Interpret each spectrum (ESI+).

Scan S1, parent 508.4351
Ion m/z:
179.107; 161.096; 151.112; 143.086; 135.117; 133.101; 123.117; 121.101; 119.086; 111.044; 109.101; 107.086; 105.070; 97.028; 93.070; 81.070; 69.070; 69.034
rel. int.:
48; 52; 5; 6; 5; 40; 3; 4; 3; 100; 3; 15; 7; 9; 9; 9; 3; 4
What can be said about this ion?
Tentative composition C31H58NO4+. RT = 405 s.
Annotated peaks: 179.107 C11H15O2+; 161.096 C11H13O+; 151.112 C10H15O+; 143.086 C11H11+; 111.044 C6H7O2+; 107.086 C8H11+; 105.070 C8H9+; 97.028 C5H5O2+; 93.070 C7H9+; 81.070 C6H9+; 69.034 C4H5O+

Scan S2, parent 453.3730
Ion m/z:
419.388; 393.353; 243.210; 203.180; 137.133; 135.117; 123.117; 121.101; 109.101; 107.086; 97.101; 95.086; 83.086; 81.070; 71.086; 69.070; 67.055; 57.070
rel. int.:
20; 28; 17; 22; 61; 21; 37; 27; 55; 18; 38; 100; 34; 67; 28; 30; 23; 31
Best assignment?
The ion is C31H49O2+. RT = 386 s.
Annotated peaks: 393.353 C29H45+ loss of C2H4O2; 243.210 C18H27+; 203.180 C15H23+; 137.133 C10H17+; 123.117 C9H15+; 109.101 C8H13+; 107.086 C8H11+; 97.101 C7H13+; 95.086 C7H11+; 83.086 C6H11+; 81.070 C6H9+; 71.086 C5H11+; 69.070 C5H9+; 67.055 C5H7+; 57.070 C4H9+

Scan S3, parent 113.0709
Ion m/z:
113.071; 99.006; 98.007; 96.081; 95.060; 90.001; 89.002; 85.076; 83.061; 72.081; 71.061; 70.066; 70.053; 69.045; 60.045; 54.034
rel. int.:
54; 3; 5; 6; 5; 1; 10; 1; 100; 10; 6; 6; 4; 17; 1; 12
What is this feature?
The ion is C5H9N2O+. RT = 438 s.
Structure candidates for C5H8N2O [M+H]+, most likely first: 2H-pyrimidin-1-ylmethanol, OCN1C=CC=NC1 (24%); N#CCCN1COC1 (in silico) (3%); other (73%)
Annotated peaks: 113.071 precursor; 95.060 C5H7N2+ loss of H2O; 83.061 C4H7N2+ loss of CH2O; 71.061 C3H7N2+ loss of C2H2O; 70.066 C4H8N+ loss of HNCO; 69.045 C3H5N2+ loss of C2H4O; 54.034 C3H4N+ loss of C2H5NO

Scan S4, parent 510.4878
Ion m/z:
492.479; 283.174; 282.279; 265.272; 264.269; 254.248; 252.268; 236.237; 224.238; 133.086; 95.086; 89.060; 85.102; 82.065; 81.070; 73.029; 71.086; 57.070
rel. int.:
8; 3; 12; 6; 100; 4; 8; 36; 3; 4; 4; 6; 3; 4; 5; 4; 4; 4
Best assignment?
Lipid: Cer 32:1;O2 (C32H63NO3, [M+H]+). Only the total of carbons and double bonds is known. RT = 420 s.
Annotated peaks: 492.479 C32H62NO2+ loss of H2O; 282.279 C18H36NO+; 264.269 C18H34N+; 254.248 C16H32NO+; 252.268 C17H34N+; 236.237 C16H30N+; 81.070 C6H9+; 73.029 C3H5O2+; 71.086 C5H11+; 57.070 C4H9+

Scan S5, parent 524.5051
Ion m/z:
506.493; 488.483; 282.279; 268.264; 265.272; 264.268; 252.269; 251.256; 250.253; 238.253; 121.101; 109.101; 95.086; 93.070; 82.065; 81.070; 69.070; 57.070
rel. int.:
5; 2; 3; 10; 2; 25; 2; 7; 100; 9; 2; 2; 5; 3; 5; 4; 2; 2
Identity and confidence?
Ion C33H66NO3+, likely [M+H]+ of C33H65NO3; structure open. Class: Sphingolipids. RT = 441 s.
Annotated peaks: 506.493 C33H64NO2+ loss of H2O; 268.264 C17H34NO+; 264.268 C18H34N+; 250.253 C17H32N+; 238.253 C16H32N+; 95.086 C7H11+; 82.065 C5H8N+

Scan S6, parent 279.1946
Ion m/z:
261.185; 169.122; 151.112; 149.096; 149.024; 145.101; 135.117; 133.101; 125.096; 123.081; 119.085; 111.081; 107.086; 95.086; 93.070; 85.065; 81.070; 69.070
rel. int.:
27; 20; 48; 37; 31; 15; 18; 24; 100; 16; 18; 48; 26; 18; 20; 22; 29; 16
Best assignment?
The ion is C17H27O3+. RT = 422 s.
Annotated peaks: 261.185 C17H25O2+ loss of H2O; 169.122 C10H17O2+; 151.112 C10H15O+; 149.096 C10H13O+; 145.101 C11H13+; 119.085 C9H11+; 111.081 C7H11O+; 107.086 C8H11+; 95.086 C7H11+; 93.070 C7H9+; 85.065 C5H9O+; 81.070 C6H9+; 69.070 C5H9+

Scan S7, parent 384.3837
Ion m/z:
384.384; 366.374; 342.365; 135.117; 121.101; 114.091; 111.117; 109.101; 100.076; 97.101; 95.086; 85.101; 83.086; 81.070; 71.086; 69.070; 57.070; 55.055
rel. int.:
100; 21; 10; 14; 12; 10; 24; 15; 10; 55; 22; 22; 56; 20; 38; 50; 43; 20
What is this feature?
The ion is C24H50NO2+. Class: Fatty Acyls. RT = 402 s.
Annotated peaks: 384.384 precursor; 366.374 C24H48NO+ loss of H2O; 114.091 C6H12NO+; 111.117 C8H15+; 109.101 C8H13+; 100.076 C5H10NO+; 97.101 C7H13+; 95.086 C7H11+; 85.101 C6H13+; 83.086 C6H11+; 81.070 C6H9+; 71.086 C5H11+; 69.070 C5H9+; 57.070 C4H9+; 55.055 C4H7+

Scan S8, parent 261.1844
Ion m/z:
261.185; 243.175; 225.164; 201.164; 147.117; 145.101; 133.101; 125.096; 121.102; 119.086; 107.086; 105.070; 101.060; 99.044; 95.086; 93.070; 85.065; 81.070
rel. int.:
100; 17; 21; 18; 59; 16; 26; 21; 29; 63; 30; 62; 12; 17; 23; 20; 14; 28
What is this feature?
The ion is C17H25O2+. RT = 398 s.
Annotated peaks: 261.185 precursor; 243.175 C17H23O+ loss of H2O; 225.164 C17H21+ loss of 2 H2O; 201.164 C15H21+ loss of C2H4O2; 147.117 C11H15+; 145.101 C11H13+; 119.086 C9H11+; 107.086 C8H11+; 105.070 C8H9+; 101.060 C5H9O2+; 99.044 C5H7O2+; 95.086 C7H11+; 93.070 C7H9+; 85.065 C5H9O+; 81.070 C6H9+

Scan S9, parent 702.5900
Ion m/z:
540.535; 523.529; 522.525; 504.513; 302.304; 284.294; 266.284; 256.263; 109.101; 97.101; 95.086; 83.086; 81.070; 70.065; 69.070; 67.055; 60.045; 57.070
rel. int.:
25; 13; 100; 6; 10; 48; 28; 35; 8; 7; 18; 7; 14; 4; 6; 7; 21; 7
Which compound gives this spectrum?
Ion C40H80NO8+, likely [M+H]+ of C40H79NO8; structure open. RT = 417 s.
Annotated peaks: 540.535 C34H70NO3+; 522.525 C34H68NO2+; 504.513 C34H66NO+; 302.304 C18H40NO2+; 284.294 C18H38NO+; 266.284 C18H36N+; 256.263 C16H34NO+; 109.101 C8H13+; 97.101 C7H13+; 95.086 C7H11+; 83.086 C6H11+; 81.070 C6H9+; 70.065 C4H8N+; 69.070 C5H9+; 67.055 C5H7+; 60.045 C2H6NO+; 57.070 C4H9+

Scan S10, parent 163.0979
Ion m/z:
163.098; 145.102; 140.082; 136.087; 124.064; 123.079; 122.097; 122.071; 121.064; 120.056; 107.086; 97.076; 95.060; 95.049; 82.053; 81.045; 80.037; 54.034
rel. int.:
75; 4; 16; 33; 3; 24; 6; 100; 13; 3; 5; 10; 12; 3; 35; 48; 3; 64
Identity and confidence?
The ion is C8H11N4+. RT = 424 s.
Annotated peaks: 163.098 precursor; 136.087 C7H10N3+ loss of HCN; 122.071 C6H8N3+ loss of C2H3N; 121.064 C6H7N3+•; 97.076 C5H9N2+ loss of C3H2N2; 95.060 C5H7N2+ loss of C3H4N2; 81.045 C4H5N2+ loss of C4H6N2; 54.034 C3H4N+

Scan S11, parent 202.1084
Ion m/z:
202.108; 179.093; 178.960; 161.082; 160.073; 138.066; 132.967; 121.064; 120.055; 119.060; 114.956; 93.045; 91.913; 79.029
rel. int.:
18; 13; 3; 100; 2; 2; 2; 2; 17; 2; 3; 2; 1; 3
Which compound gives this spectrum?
The ion is C10H12N5+. RT = 390 s.
Annotated peaks: 202.108 precursor; 161.082 C8H9N4+ loss of C2H3N; 120.055 C6H6N3+ loss of C4H6N2

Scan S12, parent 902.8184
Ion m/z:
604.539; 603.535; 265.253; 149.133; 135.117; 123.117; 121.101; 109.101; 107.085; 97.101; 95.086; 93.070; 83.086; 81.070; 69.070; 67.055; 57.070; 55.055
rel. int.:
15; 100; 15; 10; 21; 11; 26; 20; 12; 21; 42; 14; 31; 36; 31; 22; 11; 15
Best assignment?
[M+NH4]+ of TG 54:3, C57H104O6 (rule-based lipid annotation). RT = 396 s.
Annotated peaks: 603.535 C39H71O4+; 265.253 C18H33O+; 149.133 C11H17+; 123.117 C9H15+; 109.101 C8H13+; 107.085 C8H11+; 97.101 C7H13+; 95.086 C7H11+; 93.070 C7H9+; 83.086 C6H11+; 81.070 C6H9+; 69.070 C5H9+; 67.055 C5H7+; 57.070 C4H9+; 55.055 C4H7+

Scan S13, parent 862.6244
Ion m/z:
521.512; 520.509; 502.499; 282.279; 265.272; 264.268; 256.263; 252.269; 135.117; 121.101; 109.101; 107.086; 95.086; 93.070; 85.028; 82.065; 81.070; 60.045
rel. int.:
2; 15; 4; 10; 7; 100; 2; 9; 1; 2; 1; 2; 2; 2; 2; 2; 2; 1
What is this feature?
Hex2Cer 18:1;O2/16:0, C46H87NO13, [M+H]+ (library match). Double-bond positions are not determined. Belongs to dihexosylceramide. RT = 393 s.
Annotated peaks: 520.509 C34H66NO2+; 502.499 C34H64NO+; 282.279 C18H36NO+; 264.268 C18H34N+; 256.263 C16H34NO+; 252.269 C17H34N+; 95.086 C7H11+; 93.070 C7H9+; 85.028 C4H5O2+; 82.065 C5H8N+

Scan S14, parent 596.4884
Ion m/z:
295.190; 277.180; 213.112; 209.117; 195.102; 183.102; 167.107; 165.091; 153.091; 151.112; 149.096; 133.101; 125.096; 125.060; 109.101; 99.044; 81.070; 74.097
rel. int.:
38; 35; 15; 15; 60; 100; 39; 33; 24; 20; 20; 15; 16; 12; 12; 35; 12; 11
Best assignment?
Ion C35H66NO6+, likely [M+NH4]+ of C35H62O6; structure open. RT = 399 s.
Annotated peaks: 295.190 C17H27O4+; 277.180 C17H25O3+; 213.112 C11H17O4+; 209.117 C12H17O3+; 195.102 C11H15O3+; 183.102 C10H15O3+; 167.107 C10H15O2+; 165.091 C10H13O2+; 153.091 C9H13O2+; 151.112 C10H15O+; 149.096 C10H13O+; 125.060 C7H9O2+; 109.101 C8H13+; 99.044 C5H7O2+; 81.070 C6H9+

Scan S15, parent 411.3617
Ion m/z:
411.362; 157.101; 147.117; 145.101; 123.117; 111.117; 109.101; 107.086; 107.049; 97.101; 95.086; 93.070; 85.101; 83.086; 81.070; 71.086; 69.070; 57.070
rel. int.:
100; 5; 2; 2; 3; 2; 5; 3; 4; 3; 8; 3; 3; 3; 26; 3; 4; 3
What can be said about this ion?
The ion is C29H47O+. Class: Steroids and steroid derivatives. RT = 392 s.
Annotated peaks: 411.362 precursor; 157.101 C12H13+; 147.117 C11H15+; 145.101 C11H13+; 123.117 C9H15+; 111.117 C8H15+; 109.101 C8H13+; 107.086 C8H11+; 107.049 C7H7O+; 97.101 C7H13+; 95.086 C7H11+; 93.070 C7H9+; 85.101 C6H13+; 83.086 C6H11+; 81.070 C6H9+; 71.086 C5H11+; 69.070 C5H9+; 57.070 C4H9+

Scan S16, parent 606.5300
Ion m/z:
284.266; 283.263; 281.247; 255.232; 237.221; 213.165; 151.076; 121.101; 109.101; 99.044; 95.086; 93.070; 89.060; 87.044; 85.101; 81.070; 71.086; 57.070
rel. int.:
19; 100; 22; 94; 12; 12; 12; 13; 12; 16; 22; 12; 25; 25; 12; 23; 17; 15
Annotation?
Ion C34H72NO7+, likely [M+NH4]+ of C34H68O7; structure open. RT = 388 s.
Structure candidates for C34H68O7 [M+NH4]+, most likely first: CCCCCCCCCCCCCC(=O)OCCOCCOCCOCCOCCOCCCCCCCCCC (in silico) (9%); CCCCCCCCCCCCCCCC(=O)OCCOCCOCCOCCOCCOCCCCCCCC (5%); other (86%)
Annotated peaks: 283.263 C18H35O2+; 281.247 C18H33O2+; 255.232 C16H31O2+; 237.221 C16H29O+; 213.165 C16H21+; 151.076 C9H11O2+; 109.101 C8H13+; 99.044 C5H7O2+; 95.086 C7H11+; 93.070 C7H9+; 87.044 C4H7O2+; 85.101 C6H13+; 81.070 C6H9+; 71.086 C5H11+; 57.070 C4H9+

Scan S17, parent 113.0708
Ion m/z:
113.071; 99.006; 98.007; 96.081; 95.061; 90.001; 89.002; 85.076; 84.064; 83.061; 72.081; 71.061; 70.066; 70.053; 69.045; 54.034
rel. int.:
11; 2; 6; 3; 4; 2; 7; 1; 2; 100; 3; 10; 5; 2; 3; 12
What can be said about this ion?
The ion is C5H9N2O+. RT = 397 s.
Structure candidates for C5H8N2O [M+H]+, most likely first: 2H-pyrimidin-1-ylmethanol, OCN1C=CC=NC1 (24%); N#CCCN1COC1 (in silico) (3%); other (73%)
Annotated peaks: 113.071 precursor; 83.061 C4H7N2+ loss of CH2O; 71.061 C3H7N2+ loss of C2H2O; 70.066 C4H8N+ loss of HNCO; 54.034 C3H4N+ loss of C2H5NO

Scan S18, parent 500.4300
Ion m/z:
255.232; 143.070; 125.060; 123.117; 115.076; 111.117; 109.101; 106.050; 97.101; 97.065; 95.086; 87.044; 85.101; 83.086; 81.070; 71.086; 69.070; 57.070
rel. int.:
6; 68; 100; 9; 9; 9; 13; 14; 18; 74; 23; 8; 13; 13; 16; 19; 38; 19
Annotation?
Formula only (level 4): ion C29H58NO5+; adduct uncertain. RT = 392 s.
Annotated peaks: 255.232 C16H31O2+; 143.070 C7H11O3+; 125.060 C7H9O2+; 123.117 C9H15+; 115.076 C6H11O2+; 111.117 C8H15+; 109.101 C8H13+; 97.101 C7H13+; 97.065 C6H9O+; 95.086 C7H11+; 87.044 C4H7O2+; 85.101 C6H13+; 83.086 C6H11+; 81.070 C6H9+; 71.086 C5H11+; 69.070 C5H9+; 57.070 C4H9+

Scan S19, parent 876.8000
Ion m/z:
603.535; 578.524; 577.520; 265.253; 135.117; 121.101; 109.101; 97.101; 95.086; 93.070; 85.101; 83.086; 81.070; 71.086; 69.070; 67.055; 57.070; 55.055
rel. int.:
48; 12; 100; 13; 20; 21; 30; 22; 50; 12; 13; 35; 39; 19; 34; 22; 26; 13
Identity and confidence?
triacylglycerol; TG 52:2; C55H102O6; [M+NH4]+. RT = 396 s.
Annotated peaks: 603.535 C39H71O4+; 577.520 C37H69O4+; 265.253 C18H33O+; 109.101 C8H13+; 97.101 C7H13+; 95.086 C7H11+; 93.070 C7H9+; 85.101 C6H13+; 83.086 C6H11+; 81.070 C6H9+; 71.086 C5H11+; 69.070 C5H9+; 67.055 C5H7+; 57.070 C4H9+; 55.055 C4H7+

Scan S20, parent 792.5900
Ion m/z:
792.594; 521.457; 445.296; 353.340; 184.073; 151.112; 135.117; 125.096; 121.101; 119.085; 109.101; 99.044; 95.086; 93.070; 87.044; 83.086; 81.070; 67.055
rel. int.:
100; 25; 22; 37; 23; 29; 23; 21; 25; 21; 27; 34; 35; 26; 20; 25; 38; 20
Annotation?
Level 3: PC O-38:6 | C46H82NO7P | [M+H]+. RT = 440 s.
Annotated peaks: 792.594 precursor; 521.457 C33H61O4+; 184.073 C5H15NO4P+; 151.112 C10H15O+; 119.085 C9H11+; 109.101 C8H13+; 99.044 C5H7O2+; 95.086 C7H11+; 93.070 C7H9+; 87.044 C4H7O2+; 83.086 C6H11+; 81.070 C6H9+; 67.055 C5H7+

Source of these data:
Source: Homo sapiens
Instrument: Q Exactive
Extract: ethanol-water (9:1)
Material: oral cavity
Clinical group: healthy
Method: C18 positive ESI, Q Exactive
Dataset: Amerindians UrbanizationGradient
Repository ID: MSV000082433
